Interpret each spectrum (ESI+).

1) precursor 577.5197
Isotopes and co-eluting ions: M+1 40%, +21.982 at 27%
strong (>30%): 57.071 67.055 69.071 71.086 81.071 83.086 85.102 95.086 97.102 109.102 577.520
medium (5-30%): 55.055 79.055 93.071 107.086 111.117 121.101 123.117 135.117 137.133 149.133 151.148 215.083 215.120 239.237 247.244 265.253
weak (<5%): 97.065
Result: Composition C37H69O4+; not identified further. RT = 17.1 min.
Peak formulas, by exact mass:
- 55.055 C4H7+
- 57.071 C4H9+
- 67.055 C5H7+
- 69.071 C5H9+
- 71.086 C5H11+
- 79.055 C6H7+
- 81.071 C6H9+
- 83.086 C6H11+
- 85.102 C6H13+
- 93.071 C7H9+
- 95.086 C7H11+
- 97.065 C6H9O+
- 97.102 C7H13+
- 107.086 C8H11+
- 109.102 C8H13+
- 111.117 C8H15+
- 121.101 C9H13+
- 123.117 C9H15+
- 135.117 C10H15+
- 137.133 C10H17+
- 149.133 C11H17+
- 151.148 C11H19+
- 239.237 C16H31O+
- 247.244 C18H31+
- 265.253 C18H33O+
- 577.520 C37H69O4+ (precursor)

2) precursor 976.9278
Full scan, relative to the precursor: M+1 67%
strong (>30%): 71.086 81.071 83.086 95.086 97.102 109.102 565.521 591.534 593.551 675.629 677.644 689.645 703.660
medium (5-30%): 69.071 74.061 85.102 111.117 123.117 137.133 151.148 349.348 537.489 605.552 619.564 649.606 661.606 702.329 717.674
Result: [M+NH4]+ of TG 59:1, C62H118O6 (rule-based lipid annotation). Sum composition; the individual chains are not resolved. RT = 17.1 min.
Peak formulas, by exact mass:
- 69.071 C5H9+
- 71.086 C5H11+
- 74.061 C3H8NO+
- 81.071 C6H9+
- 83.086 C6H11+
- 85.102 C6H13+
- 95.086 C7H11+
- 97.102 C7H13+
- 109.102 C8H13+
- 111.117 C8H15+
- 123.117 C9H15+
- 137.133 C10H17+
- 151.148 C11H19+
- 349.348 C24H45O+
- 537.489 C34H65O4+
- 565.521 C36H69O4+
- 593.551 C38H73O4+
- 605.552 C39H73O4+
- 689.645 C45H85O4+

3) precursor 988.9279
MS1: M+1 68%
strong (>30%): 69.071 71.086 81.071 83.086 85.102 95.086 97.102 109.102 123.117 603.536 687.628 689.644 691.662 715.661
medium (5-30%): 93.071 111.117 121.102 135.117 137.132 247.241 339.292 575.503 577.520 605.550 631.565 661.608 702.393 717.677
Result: triacylglycerol; TG 60:2; C63H118O6; [M+NH4]+. Only the total of carbons and double bonds is known. RT = 17.2 min.
Peak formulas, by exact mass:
- 69.071 C5H9+
- 71.086 C5H11+
- 81.071 C6H9+
- 83.086 C6H11+
- 85.102 C6H13+
- 93.071 C7H9+
- 95.086 C7H11+
- 97.102 C7H13+
- 109.102 C8H13+
- 111.117 C8H15+
- 121.102 C9H13+
- 123.117 C9H15+
- 135.117 C10H15+
- 137.132 C10H17+
- 339.292 C21H39O3+
- 577.520 C37H69O4+
- 603.536 C39H71O4+
- 691.662 C45H87O4+
- 715.661 C47H87O4+
- 717.677 C47H89O4+

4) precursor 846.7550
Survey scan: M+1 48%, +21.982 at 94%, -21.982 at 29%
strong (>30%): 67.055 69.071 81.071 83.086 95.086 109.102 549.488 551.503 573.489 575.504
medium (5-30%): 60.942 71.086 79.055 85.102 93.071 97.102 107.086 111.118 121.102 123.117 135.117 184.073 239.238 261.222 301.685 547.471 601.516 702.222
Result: Level 3: TG 50:3 | C53H96O6 | [M+NH4]+. RT = 17.1 min.
Peak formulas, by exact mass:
- 67.055 C5H7+
- 69.071 C5H9+
- 71.086 C5H11+
- 79.055 C6H7+
- 81.071 C6H9+
- 83.086 C6H11+
- 85.102 C6H13+
- 93.071 C7H9+
- 95.086 C7H11+
- 97.102 C7H13+
- 107.086 C8H11+
- 109.102 C8H13+
- 111.118 C8H15+
- 121.102 C9H13+
- 123.117 C9H15+
- 135.117 C10H15+
- 239.238 C16H31O+
- 261.222 C18H29O+
- 549.488 C35H65O4+
- 573.489 C37H65O4+
- 575.504 C37H67O4+

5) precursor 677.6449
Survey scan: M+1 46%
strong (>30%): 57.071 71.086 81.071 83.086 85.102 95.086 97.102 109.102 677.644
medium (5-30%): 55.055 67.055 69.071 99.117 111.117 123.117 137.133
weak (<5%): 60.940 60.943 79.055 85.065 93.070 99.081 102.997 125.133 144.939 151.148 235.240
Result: Composition C44H85O4+; not identified further. RT = 17.2 min.
Peak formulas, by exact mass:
- 55.055 C4H7+
- 57.071 C4H9+
- 67.055 C5H7+
- 69.071 C5H9+
- 71.086 C5H11+
- 81.071 C6H9+
- 83.086 C6H11+
- 85.102 C6H13+
- 95.086 C7H11+
- 97.102 C7H13+
- 99.117 C7H15+
- 109.102 C8H13+
- 111.117 C8H15+
- 123.117 C9H15+
- 125.133 C9H17+
- 137.133 C10H17+
- 151.148 C11H19+
- 677.644 C44H85O4+ (precursor)

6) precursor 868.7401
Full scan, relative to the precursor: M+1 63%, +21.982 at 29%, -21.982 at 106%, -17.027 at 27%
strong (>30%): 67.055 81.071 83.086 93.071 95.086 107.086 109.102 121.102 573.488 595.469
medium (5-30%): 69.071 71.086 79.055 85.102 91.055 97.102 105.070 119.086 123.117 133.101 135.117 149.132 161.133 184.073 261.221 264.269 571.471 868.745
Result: Composition C53H99NNaO6+; not identified further. Another ion of the same compound would help confirm this. RT = 17.1 min.
Peak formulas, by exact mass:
- 67.055 C5H7+
- 69.071 C5H9+
- 71.086 C5H11+
- 79.055 C6H7+
- 81.071 C6H9+
- 83.086 C6H11+
- 85.102 C6H13+
- 91.055 C7H7+
- 93.071 C7H9+
- 95.086 C7H11+
- 97.102 C7H13+
- 105.070 C8H9+
- 107.086 C8H11+
- 109.102 C8H13+
- 119.086 C9H11+
- 121.102 C9H13+
- 123.117 C9H15+
- 133.101 C10H13+
- 135.117 C10H15+
- 149.132 C11H17+
- 161.133 C12H17+
- 184.073 C10H11NNaO+
- 261.221 C16H30NaO+
- 264.269 C18H34N+
- 571.471 C35H64NaO4+
- 868.745 C53H99NNaO6+ (precursor)

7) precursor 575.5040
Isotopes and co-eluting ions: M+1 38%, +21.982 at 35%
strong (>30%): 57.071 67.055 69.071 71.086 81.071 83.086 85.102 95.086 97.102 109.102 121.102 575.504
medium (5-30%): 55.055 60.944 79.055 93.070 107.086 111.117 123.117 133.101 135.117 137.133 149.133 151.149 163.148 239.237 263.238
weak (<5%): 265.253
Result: Composition C37H67O4+; not identified further. Likely class: Glycerolipids. RT = 17.1 min.
Peak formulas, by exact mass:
- 55.055 C4H7+
- 57.071 C4H9+
- 67.055 C5H7+
- 69.071 C5H9+
- 71.086 C5H11+
- 79.055 C6H7+
- 81.071 C6H9+
- 83.086 C6H11+
- 85.102 C6H13+
- 93.070 C7H9+
- 95.086 C7H11+
- 97.102 C7H13+
- 107.086 C8H11+
- 109.102 C8H13+
- 111.117 C8H15+
- 121.102 C9H13+
- 123.117 C9H15+
- 133.101 C10H13+
- 135.117 C10H15+
- 137.133 C10H17+
- 149.133 C11H17+
- 151.149 C11H19+
- 163.148 C12H19+
- 239.237 C16H31O+
- 263.238 C18H31O+
- 265.253 C18H33O+
- 575.504 C37H67O4+ (precursor)

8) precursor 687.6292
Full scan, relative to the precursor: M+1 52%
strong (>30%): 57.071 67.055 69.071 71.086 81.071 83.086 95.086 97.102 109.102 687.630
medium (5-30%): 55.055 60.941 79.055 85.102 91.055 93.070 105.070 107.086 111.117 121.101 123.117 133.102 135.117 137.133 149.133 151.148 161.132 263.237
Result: Composition C45H83O4+; not identified further. Likely class: Glycerolipids. RT = 17.1 min.
Peak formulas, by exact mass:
- 55.055 C4H7+
- 57.071 C4H9+
- 67.055 C5H7+
- 69.071 C5H9+
- 71.086 C5H11+
- 79.055 C6H7+
- 81.071 C6H9+
- 83.086 C6H11+
- 85.102 C6H13+
- 91.055 C7H7+
- 93.070 C7H9+
- 95.086 C7H11+
- 97.102 C7H13+
- 105.070 C8H9+
- 107.086 C8H11+
- 109.102 C8H13+
- 111.117 C8H15+
- 121.101 C9H13+
- 123.117 C9H15+
- 133.102 C10H13+
- 135.117 C10H15+
- 137.133 C10H17+
- 149.133 C11H17+
- 151.148 C11H19+
- 161.132 C12H17+
- 263.237 C18H31O+
- 687.630 C45H83O4+ (precursor)

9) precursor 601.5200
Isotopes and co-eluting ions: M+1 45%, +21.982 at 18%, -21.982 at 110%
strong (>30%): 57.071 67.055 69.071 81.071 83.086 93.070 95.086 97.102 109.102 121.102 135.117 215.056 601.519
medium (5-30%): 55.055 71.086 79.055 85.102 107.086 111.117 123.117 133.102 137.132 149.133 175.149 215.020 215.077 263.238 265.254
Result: Composition C39H69O4+; not identified further. RT = 17.2 min.
Peak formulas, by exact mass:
- 55.055 C4H7+
- 57.071 C4H9+
- 67.055 C5H7+
- 69.071 C5H9+
- 71.086 C5H11+
- 79.055 C6H7+
- 81.071 C6H9+
- 83.086 C6H11+
- 85.102 C6H13+
- 93.070 C7H9+
- 95.086 C7H11+
- 97.102 C7H13+
- 107.086 C8H11+
- 109.102 C8H13+
- 111.117 C8H15+
- 121.102 C9H13+
- 123.117 C9H15+
- 133.102 C10H13+
- 135.117 C10H15+
- 137.132 C10H17+
- 149.133 C11H17+
- 175.149 C13H19+
- 263.238 C18H31O+
- 265.254 C18H33O+
- 601.519 C39H69O4+ (precursor)

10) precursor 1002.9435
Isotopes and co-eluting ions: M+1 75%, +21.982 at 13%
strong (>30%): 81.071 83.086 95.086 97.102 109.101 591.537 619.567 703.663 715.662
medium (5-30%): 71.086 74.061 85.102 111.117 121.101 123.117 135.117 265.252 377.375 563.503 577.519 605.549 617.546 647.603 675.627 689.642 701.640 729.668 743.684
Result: Composition C64H124NO6+; not identified further. RT = 17.1 min.
Peak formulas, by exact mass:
- 71.086 C5H11+
- 81.071 C6H9+
- 83.086 C6H11+
- 85.102 C6H13+
- 95.086 C7H11+
- 97.102 C7H13+
- 109.101 C8H13+
- 111.117 C8H15+
- 121.101 C9H13+
- 123.117 C9H15+
- 135.117 C10H15+
- 591.537 C38H71O4+
- 619.567 C40H75O4+
- 647.603 C42H79O4+
- 703.663 C46H87O4+
- 715.662 C47H87O4+
- 729.668 C47H87NO4+•
- 743.684 C48H89NO4+•

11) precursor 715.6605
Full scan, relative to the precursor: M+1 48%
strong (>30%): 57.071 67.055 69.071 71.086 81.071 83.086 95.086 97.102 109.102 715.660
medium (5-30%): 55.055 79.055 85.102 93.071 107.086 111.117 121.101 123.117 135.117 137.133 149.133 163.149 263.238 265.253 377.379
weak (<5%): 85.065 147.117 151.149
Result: Composition C47H87O4+; not identified further. RT = 17.1 min.
Peak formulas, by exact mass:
- 55.055 C4H7+
- 57.071 C4H9+
- 67.055 C5H7+
- 69.071 C5H9+
- 71.086 C5H11+
- 79.055 C6H7+
- 81.071 C6H9+
- 83.086 C6H11+
- 85.065 C5H9O+
- 85.102 C6H13+
- 93.071 C7H9+
- 95.086 C7H11+
- 97.102 C7H13+
- 107.086 C8H11+
- 109.102 C8H13+
- 111.117 C8H15+
- 121.101 C9H13+
- 123.117 C9H15+
- 135.117 C10H15+
- 137.133 C10H17+
- 147.117 C11H15+
- 149.133 C11H17+
- 151.149 C11H19+
- 163.149 C12H19+
- 263.238 C18H31O+
- 265.253 C18H33O+
- 377.379 C26H49O+
- 715.660 C47H87O4+ (precursor)

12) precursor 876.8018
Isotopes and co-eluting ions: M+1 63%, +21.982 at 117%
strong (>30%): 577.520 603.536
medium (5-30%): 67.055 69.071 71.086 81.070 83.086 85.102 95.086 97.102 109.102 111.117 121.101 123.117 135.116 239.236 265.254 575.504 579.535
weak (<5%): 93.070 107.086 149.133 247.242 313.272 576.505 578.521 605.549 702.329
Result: triacylglycerol; TG 52:2; C55H102O6; [M+NH4]+. Sum composition; the individual chains are not resolved. RT = 17.1 min.
Peak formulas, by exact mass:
- 67.055 C5H7+
- 69.071 C5H9+
- 71.086 C5H11+
- 81.070 C6H9+
- 83.086 C6H11+
- 85.102 C6H13+
- 95.086 C7H11+
- 97.102 C7H13+
- 109.102 C8H13+
- 111.117 C8H15+
- 121.101 C9H13+
- 123.117 C9H15+
- 149.133 C11H17+
- 265.254 C18H33O+
- 575.504 C37H67O4+
- 577.520 C37H69O4+
- 579.535 C37H71O4+
- 603.536 C39H71O4+

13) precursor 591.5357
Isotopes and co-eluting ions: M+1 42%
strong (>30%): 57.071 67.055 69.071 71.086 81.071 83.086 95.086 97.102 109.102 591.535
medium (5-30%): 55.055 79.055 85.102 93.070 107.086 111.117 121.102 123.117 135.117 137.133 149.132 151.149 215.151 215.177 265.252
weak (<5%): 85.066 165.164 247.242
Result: Composition C38H71O4+; not identified further. RT = 17.3 min.
Peak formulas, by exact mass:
- 55.055 C4H7+
- 57.071 C4H9+
- 67.055 C5H7+
- 69.071 C5H9+
- 71.086 C5H11+
- 79.055 C6H7+
- 81.071 C6H9+
- 83.086 C6H11+
- 85.066 C5H9O+
- 85.102 C6H13+
- 93.070 C7H9+
- 95.086 C7H11+
- 97.102 C7H13+
- 107.086 C8H11+
- 109.102 C8H13+
- 111.117 C8H15+
- 121.102 C9H13+
- 123.117 C9H15+
- 135.117 C10H15+
- 137.133 C10H17+
- 149.132 C11H17+
- 151.149 C11H19+
- 247.242 C18H31+
- 591.535 C38H71O4+ (precursor)

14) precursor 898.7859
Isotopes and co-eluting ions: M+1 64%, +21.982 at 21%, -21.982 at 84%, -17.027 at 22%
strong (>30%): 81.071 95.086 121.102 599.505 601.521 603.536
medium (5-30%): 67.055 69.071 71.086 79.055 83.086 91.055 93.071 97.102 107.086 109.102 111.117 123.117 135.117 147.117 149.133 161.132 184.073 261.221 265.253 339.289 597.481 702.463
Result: Level 3: TG 54:5 | C57H100O6 | [M+NH4]+. Only the total of carbons and double bonds is known. RT = 17.2 min.
Peak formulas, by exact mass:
- 67.055 C5H7+
- 69.071 C5H9+
- 71.086 C5H11+
- 79.055 C6H7+
- 81.071 C6H9+
- 83.086 C6H11+
- 91.055 C7H7+
- 93.071 C7H9+
- 95.086 C7H11+
- 97.102 C7H13+
- 107.086 C8H11+
- 109.102 C8H13+
- 111.117 C8H15+
- 121.102 C9H13+
- 123.117 C9H15+
- 135.117 C10H15+
- 147.117 C11H15+
- 149.133 C11H17+
- 161.132 C12H17+
- 261.221 C18H29O+
- 265.253 C18H33O+
- 599.505 C39H67O4+
- 601.521 C39H69O4+
- 603.536 C39H71O4+

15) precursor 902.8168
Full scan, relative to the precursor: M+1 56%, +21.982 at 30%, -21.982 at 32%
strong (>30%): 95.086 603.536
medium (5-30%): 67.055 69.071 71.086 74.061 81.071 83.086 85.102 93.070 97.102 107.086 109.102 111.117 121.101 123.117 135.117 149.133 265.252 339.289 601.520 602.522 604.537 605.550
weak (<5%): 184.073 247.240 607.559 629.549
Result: triacylglycerol; TG 54:3; C57H104O6; [M+NH4]+. RT = 17.2 min.
Peak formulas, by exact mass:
- 67.055 C5H7+
- 69.071 C5H9+
- 71.086 C5H11+
- 74.061 C3H8NO+
- 81.071 C6H9+
- 83.086 C6H11+
- 85.102 C6H13+
- 93.070 C7H9+
- 95.086 C7H11+
- 97.102 C7H13+
- 107.086 C8H11+
- 109.102 C8H13+
- 111.117 C8H15+
- 121.101 C9H13+
- 123.117 C9H15+
- 135.117 C10H15+
- 149.133 C11H17+
- 601.520 C39H69O4+
- 603.536 C39H71O4+

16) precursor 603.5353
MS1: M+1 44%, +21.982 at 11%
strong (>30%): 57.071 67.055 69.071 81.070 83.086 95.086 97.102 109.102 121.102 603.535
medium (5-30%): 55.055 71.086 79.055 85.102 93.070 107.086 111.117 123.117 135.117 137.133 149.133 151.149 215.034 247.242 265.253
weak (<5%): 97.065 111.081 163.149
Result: Composition C39H71O4+; not identified further. May be an in-source fragment of scan 12. RT = 17.1 min.
Peak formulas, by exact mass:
- 55.055 C4H7+
- 57.071 C4H9+
- 67.055 C5H7+
- 69.071 C5H9+
- 71.086 C5H11+
- 79.055 C6H7+
- 81.070 C6H9+
- 83.086 C6H11+
- 85.102 C6H13+
- 93.070 C7H9+
- 95.086 C7H11+
- 97.065 C6H9O+
- 97.102 C7H13+
- 107.086 C8H11+
- 109.102 C8H13+
- 111.081 C7H11O+
- 111.117 C8H15+
- 121.102 C9H13+
- 123.117 C9H15+
- 135.117 C10H15+
- 137.133 C10H17+
- 149.133 C11H17+
- 151.149 C11H19+
- 163.149 C12H19+
- 247.242 C18H31+
- 265.253 C18H33O+
- 603.535 C39H71O4+ (precursor)

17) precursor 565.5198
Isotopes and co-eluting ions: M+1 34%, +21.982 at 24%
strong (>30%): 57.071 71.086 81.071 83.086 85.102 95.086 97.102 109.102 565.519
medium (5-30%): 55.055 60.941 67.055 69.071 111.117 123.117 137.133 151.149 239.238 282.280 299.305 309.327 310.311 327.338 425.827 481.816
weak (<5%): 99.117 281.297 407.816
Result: Composition C36H69O4+; not identified further. Likely class: Glycerolipids. RT = 17.3 min.
Peak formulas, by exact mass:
- 55.055 C4H7+
- 57.071 C4H9+
- 67.055 C5H7+
- 69.071 C5H9+
- 71.086 C5H11+
- 81.071 C6H9+
- 83.086 C6H11+
- 85.102 C6H13+
- 95.086 C7H11+
- 97.102 C7H13+
- 99.117 C7H15+
- 109.102 C8H13+
- 111.117 C8H15+
- 123.117 C9H15+
- 137.133 C10H17+
- 151.149 C11H19+
- 239.238 C16H31O+
- 565.519 C36H69O4+ (precursor)

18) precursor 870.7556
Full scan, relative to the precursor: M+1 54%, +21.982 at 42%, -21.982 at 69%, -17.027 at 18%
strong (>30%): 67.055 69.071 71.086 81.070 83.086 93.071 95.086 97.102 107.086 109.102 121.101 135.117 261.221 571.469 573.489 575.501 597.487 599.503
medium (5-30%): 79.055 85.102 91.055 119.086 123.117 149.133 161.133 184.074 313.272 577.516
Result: Lipid: TG 52:5 (C55H96O6, [M+NH4]+). Sum composition; the individual chains are not resolved. RT = 17.2 min.
Peak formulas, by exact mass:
- 67.055 C5H7+
- 69.071 C5H9+
- 71.086 C5H11+
- 79.055 C6H7+
- 81.070 C6H9+
- 83.086 C6H11+
- 85.102 C6H13+
- 91.055 C7H7+
- 93.071 C7H9+
- 95.086 C7H11+
- 97.102 C7H13+
- 107.086 C8H11+
- 109.102 C8H13+
- 119.086 C9H11+
- 121.101 C9H13+
- 123.117 C9H15+
- 135.117 C10H15+
- 149.133 C11H17+
- 161.133 C12H17+
- 573.489 C37H65O4+

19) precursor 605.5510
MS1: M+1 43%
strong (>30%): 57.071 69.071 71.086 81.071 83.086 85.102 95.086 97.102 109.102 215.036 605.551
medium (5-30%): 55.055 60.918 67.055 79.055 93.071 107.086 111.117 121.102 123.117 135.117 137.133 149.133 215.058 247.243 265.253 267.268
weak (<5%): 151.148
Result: Composition C39H73O4+; not identified further. Likely class: Glycerolipids. RT = 17.1 min.
Peak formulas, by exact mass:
- 55.055 C4H7+
- 57.071 C4H9+
- 67.055 C5H7+
- 69.071 C5H9+
- 71.086 C5H11+
- 79.055 C6H7+
- 81.071 C6H9+
- 83.086 C6H11+
- 85.102 C6H13+
- 93.071 C7H9+
- 95.086 C7H11+
- 97.102 C7H13+
- 107.086 C8H11+
- 109.102 C8H13+
- 111.117 C8H15+
- 121.102 C9H13+
- 123.117 C9H15+
- 135.117 C10H15+
- 137.133 C10H17+
- 149.133 C11H17+
- 151.148 C11H19+
- 247.243 C18H31+
- 265.253 C18H33O+
- 605.551 C39H73O4+ (precursor)

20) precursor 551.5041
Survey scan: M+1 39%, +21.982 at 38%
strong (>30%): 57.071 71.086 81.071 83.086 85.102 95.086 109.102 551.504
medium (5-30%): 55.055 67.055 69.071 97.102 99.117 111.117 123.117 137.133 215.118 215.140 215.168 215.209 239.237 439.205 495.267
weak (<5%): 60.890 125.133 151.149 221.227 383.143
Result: Composition C35H67O4+; not identified further. RT = 17.1 min.
Peak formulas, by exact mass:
- 55.055 C4H7+
- 57.071 C4H9+
- 67.055 C5H7+
- 69.071 C5H9+
- 71.086 C5H11+
- 81.071 C6H9+
- 83.086 C6H11+
- 85.102 C6H13+
- 95.086 C7H11+
- 97.102 C7H13+
- 99.117 C7H15+
- 109.102 C8H13+
- 111.117 C8H15+
- 123.117 C9H15+
- 137.133 C10H17+
- 239.237 C16H31O+
- 551.504 C35H67O4+ (precursor)

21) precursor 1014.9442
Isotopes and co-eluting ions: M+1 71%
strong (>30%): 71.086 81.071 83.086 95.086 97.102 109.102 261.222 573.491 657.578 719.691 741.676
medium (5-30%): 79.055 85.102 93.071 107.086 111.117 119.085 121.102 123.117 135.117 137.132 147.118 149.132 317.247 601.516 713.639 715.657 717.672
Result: Tentative composition C65H124NO6+. RT = 17.2 min.
Peak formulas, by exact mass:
- 71.086 C5H11+
- 79.055 C6H7+
- 81.071 C6H9+
- 83.086 C6H11+
- 85.102 C6H13+
- 93.071 C7H9+
- 95.086 C7H11+
- 97.102 C7H13+
- 107.086 C8H11+
- 109.102 C8H13+
- 111.117 C8H15+
- 119.085 C9H11+
- 121.102 C9H13+
- 123.117 C9H15+
- 135.117 C10H15+
- 137.132 C10H17+
- 147.118 C11H15+
- 149.132 C11H17+
- 261.222 C18H29O+
- 573.491 C37H65O4+
- 719.691 C47H91O4+

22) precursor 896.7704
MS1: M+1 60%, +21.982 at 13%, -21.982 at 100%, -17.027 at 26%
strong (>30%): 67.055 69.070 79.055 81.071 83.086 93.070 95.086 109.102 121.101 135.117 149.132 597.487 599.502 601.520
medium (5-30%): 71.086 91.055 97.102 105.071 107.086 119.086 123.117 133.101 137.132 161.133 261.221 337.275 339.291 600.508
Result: Level 3: TG 54:6 | C57H98O6 | [M+NH4]+. Only the total of carbons and double bonds is known. RT = 17.1 min.
Peak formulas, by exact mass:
- 67.055 C5H7+
- 69.070 C5H9+
- 71.086 C5H11+
- 79.055 C6H7+
- 81.071 C6H9+
- 83.086 C6H11+
- 91.055 C7H7+
- 93.070 C7H9+
- 95.086 C7H11+
- 97.102 C7H13+
- 105.071 C8H9+
- 107.086 C8H11+
- 109.102 C8H13+
- 119.086 C9H11+
- 121.101 C9H13+
- 123.117 C9H15+
- 133.101 C10H13+
- 135.117 C10H15+
- 149.132 C11H17+
- 161.133 C12H17+
- 337.275 C21H37O3+
- 339.291 C21H39O3+
- 601.520 C39H69O4+

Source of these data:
Organism or sample type: Danio rerio
MS platform: Thermo Q Exactive HF-X Orbitrap
Time: 4 weeks
Material: muscle
Method: reversed phase C18, positive/negative switching, lipidomics
Genotype: wild type
This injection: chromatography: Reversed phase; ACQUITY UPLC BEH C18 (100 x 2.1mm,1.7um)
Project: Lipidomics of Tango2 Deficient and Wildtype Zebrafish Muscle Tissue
